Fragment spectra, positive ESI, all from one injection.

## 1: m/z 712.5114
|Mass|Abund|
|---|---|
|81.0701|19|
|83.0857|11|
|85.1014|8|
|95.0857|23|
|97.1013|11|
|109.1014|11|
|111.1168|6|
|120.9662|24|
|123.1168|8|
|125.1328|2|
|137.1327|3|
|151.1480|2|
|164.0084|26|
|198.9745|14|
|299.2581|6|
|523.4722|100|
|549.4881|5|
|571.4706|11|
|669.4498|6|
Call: Lipid: PG 30:0 (C36H71O10P, [M+NH4]+). Retention 461 s.
Peaks:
- m/z 81.0701 C6H9+
- m/z 83.0857 C6H11+
- m/z 85.1014 C6H13+
- m/z 95.0857 C7H11+
- m/z 97.1013 C7H13+
- m/z 109.1014 C8H13+
- m/z 111.1168 C8H15+
- m/z 123.1168 C9H15+
- m/z 299.2581 C18H35O3+
- m/z 523.4722 C33H63O4+
- m/z 549.4881 C35H65O4+

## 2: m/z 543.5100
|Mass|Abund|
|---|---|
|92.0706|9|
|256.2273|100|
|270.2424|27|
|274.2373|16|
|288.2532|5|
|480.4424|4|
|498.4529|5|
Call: Ion formula probably C32H67N2O4+. Retention 383 s.
Peaks:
- m/z 92.0706 C3H10NO2+
- m/z 256.2273 C15H30NO2+
- m/z 270.2424 C16H32NO2+
- m/z 274.2373 C15H32NO3+
- m/z 288.2532 C16H34NO3+
- m/z 498.4529 C30H60NO4+ (loss of C2H7N)

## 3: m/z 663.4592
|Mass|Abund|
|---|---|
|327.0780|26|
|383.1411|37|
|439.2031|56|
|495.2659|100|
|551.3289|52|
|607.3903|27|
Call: Unknown. Retention 451 s.

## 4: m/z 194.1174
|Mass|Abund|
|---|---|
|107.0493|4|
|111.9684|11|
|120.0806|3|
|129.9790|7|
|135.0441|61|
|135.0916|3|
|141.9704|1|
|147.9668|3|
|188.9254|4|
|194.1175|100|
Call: Composition C11H16NO2+; not identified further. Retention 468 s.
Ranked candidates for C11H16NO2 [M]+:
- (4-carboxyphenyl)methyl-trimethylazanium, C[N+](C)(C)Cc1ccc(C(=O)O)cc1: 0.37
- none of these: 0.63
Peaks:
- m/z 107.0493 C7H7O+ (loss of C4H9NO)
- m/z 120.0806 C8H10N+ (loss of C3H6O2)
- m/z 135.0441 C8H7O2+ (loss of C3H9N)
- m/z 194.1175 precursor

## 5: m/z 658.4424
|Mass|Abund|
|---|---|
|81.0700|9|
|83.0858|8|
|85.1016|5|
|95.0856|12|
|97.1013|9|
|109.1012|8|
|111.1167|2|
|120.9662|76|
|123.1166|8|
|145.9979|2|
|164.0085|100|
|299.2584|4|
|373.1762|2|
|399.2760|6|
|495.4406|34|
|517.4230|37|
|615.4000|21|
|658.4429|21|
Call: Likely formula C33H66NO8P ([M+Na]+, ion C33H66NNaO8P+). Likely class: Glycerophospholipids. Retention 462 s.
Peaks:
- m/z 81.0700 C6H9+
- m/z 83.0858 C6H11+
- m/z 85.1016 C6H13+
- m/z 95.0856 C7H11+
- m/z 97.1013 C7H13+
- m/z 109.1012 C8H13+
- m/z 123.1166 C9H15+
- m/z 164.0085 C2H8NNaO4P+
- m/z 299.2584 C18H35O3+
- m/z 517.4230 C31H58NaO4+
- m/z 615.4000 C31H61NaO8P+ (loss of C2H5N)
- m/z 658.4429 precursor

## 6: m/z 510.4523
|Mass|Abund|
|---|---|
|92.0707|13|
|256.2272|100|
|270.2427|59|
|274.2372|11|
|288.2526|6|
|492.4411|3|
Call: Ion formula probably C31H60NO4+. Retention 376 s.
Peaks:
- m/z 92.0707 C3H10NO2+
- m/z 256.2272 C15H30NO2+
- m/z 270.2427 C16H32NO2+
- m/z 274.2372 C15H32NO3+
- m/z 288.2526 C16H34NO3+

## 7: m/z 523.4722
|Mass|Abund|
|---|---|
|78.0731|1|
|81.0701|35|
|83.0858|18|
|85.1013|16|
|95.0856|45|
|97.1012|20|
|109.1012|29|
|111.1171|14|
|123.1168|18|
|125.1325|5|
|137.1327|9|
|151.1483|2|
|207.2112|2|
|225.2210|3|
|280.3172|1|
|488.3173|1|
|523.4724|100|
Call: Ion formula probably C33H63O4+. Retention 460 s.
Peaks:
- m/z 81.0701 C6H9+
- m/z 83.0858 C6H11+
- m/z 85.1013 C6H13+
- m/z 95.0856 C7H11+
- m/z 97.1012 C7H13+
- m/z 109.1012 C8H13+
- m/z 111.1171 C8H15+
- m/z 123.1168 C9H15+
- m/z 125.1325 C9H17+
- m/z 137.1327 C10H17+
- m/z 151.1483 C11H19+
- m/z 207.2112 C15H27+
- m/z 225.2210 C15H29O+
- m/z 523.4724 precursor

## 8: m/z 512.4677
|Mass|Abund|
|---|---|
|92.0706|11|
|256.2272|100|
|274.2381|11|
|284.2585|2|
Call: Composition C31H62NO4+; not identified further. Retention 403 s.
Peaks:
- m/z 92.0706 C3H10NO2+
- m/z 256.2272 C15H30NO2+
- m/z 274.2381 C15H32NO3+

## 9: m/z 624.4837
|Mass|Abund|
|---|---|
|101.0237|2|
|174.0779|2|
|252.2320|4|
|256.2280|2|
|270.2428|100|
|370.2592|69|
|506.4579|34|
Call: Ion formula probably C36H66NO7+. Retention 373 s.
Peaks:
- m/z 252.2320 C16H30NO+
- m/z 270.2428 C16H32NO2+
- m/z 370.2592 C20H36NO5+
- m/z 506.4579 C32H60NO3+

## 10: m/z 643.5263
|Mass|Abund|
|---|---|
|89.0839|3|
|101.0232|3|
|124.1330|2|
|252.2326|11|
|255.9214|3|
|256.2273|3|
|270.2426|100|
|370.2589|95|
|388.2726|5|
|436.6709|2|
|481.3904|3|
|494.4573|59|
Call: Likely formula C36H67NO7 ([M+NH4]+, ion C36H71N2O7+). Likely class: Fatty Acyls. Retention 380 s.
Ranked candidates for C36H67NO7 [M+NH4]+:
- CCCCCCCCCCCCCCCC(=O)OCC(COC(=O)CCC(=O)O)NC(=O)CCCCCCCCCCCC (in silico): 0.13
- none of these: 0.87
Peaks:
- m/z 252.2326 C16H30NO+
- m/z 270.2426 C16H32NO2+
- m/z 370.2589 C20H36NO5+
- m/z 494.4573 C31H60NO3+

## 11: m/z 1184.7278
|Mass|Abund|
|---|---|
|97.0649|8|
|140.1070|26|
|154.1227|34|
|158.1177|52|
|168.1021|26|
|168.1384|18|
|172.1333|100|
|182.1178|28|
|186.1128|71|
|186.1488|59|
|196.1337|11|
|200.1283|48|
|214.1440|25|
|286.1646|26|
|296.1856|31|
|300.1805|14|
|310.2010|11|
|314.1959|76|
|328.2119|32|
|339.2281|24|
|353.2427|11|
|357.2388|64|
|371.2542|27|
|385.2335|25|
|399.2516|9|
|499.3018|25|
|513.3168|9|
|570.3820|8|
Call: Likely formula C58H98N6O18 ([M+NH4]+, ion C58H102N7O18+). Likely class: Peptidomimetics. Retention 405 s.
Ranked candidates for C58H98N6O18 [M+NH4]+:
- CC(C)CC1NC(=O)C(C(C)C)OC(=O)C(C)NC(=O)C(CC(C)C)OC(=O)C(C(C)C)NC(=O)C(C(C)C)OC(=O)C(C)NC(=O)C(CC(C)C)OC(=O)C(C(C)C)NC(=O)C(C(C)C)OC(=O)C(C)NC(=O)C(CC(C)C)OC1=O: 0.12
- CC(C)CC1OC(=O)C(C)NC(=O)C(CC(C)C)OC(=O)C(C(C)C)NC(=O)C(C(C)C)OC(=O)C(C)NC(=O)C(CC(C)C)OC(=O)C(C(C)C)NC(=O)C(C(C)C)OC(=O)C(C)NC(=O)C(CC(C)C)OC(=O)C(C(C)C)NC1=O: 0.09
- Homocereulide, CCC(C)C1OC(=O)C(C)NC(=O)C(CC(C)C)OC(=O)C(C(C)C)NC(=O)C(C(C)C)OC(=O)C(C)NC(=O)C(CC(C)C)OC(=O)C(C(C)C)NC(=O)C(C(C)C)OC(=O)C(C)NC(=O)C(CC(C)C)OC(=O)C(C(C)C)NC1=O: 0.04
- none of these: 0.75
Peaks:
- m/z 97.0649 C6H9O+
- m/z 140.1070 C8H14NO+
- m/z 154.1227 C9H16NO+
- m/z 158.1177 C8H16NO2+
- m/z 168.1021 C9H14NO2+
- m/z 168.1384 C10H18NO+
- m/z 172.1333 C9H18NO2+
- m/z 182.1178 C10H16NO2+
- m/z 186.1128 C9H16NO3+
- m/z 186.1488 C10H20NO2+
- m/z 196.1337 C11H18NO2+
- m/z 200.1283 C10H18NO3+
- m/z 214.1440 C11H20NO3+
- m/z 286.1646 C14H24NO5+
- m/z 296.1856 C16H26NO4+
- m/z 300.1805 C15H26NO5+
- m/z 310.2010 C17H28NO4+
- m/z 314.1959 C16H28NO5+
- m/z 328.2119 C17H30NO5+
- m/z 339.2281 C18H31N2O4+
- m/z 371.2542 C19H35N2O5+
- m/z 385.2335 C19H33N2O6+
- m/z 399.2516 C21H31N6O2+

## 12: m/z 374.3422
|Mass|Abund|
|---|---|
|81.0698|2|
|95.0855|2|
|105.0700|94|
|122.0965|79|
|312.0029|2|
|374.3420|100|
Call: Likely formula C25H43NO ([M+H]+, ion C25H44NO+). Likely class: Fatty Acyls. Retention 359 s.
Peaks:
- m/z 105.0700 C8H9+
- m/z 122.0965 C8H12N+
- m/z 374.3420 precursor

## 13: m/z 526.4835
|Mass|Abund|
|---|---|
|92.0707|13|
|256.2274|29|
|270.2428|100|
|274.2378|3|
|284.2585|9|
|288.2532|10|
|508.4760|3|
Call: Composition C32H64NO4+; not identified further. Retention 411 s.
Peaks:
- m/z 92.0707 C3H10NO2+
- m/z 256.2274 C15H30NO2+
- m/z 270.2428 C16H32NO2+
- m/z 284.2585 C17H34NO2+
- m/z 288.2532 C16H34NO3+

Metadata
Source: Bacillus cereus
Mass spectrometer: Q Exactive
Preparation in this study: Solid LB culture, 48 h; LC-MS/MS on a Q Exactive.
This injection: time: 48 h; strain: AH187; genotype: tasA mutant; medium: LB agar
Data set: Baccereus
Keywords: Bacillus cereus mutants
